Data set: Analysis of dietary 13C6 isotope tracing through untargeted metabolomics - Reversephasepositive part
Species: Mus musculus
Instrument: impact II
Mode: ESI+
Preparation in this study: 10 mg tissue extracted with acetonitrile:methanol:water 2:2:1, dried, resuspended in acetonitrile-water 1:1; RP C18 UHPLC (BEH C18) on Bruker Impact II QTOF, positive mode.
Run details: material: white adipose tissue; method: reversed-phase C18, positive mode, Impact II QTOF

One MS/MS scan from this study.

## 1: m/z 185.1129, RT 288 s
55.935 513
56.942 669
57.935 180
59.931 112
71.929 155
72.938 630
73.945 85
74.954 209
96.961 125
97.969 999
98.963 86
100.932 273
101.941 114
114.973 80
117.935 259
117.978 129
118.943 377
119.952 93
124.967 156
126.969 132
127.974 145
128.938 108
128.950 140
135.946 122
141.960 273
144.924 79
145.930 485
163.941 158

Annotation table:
1 (185.1129): Unknown.
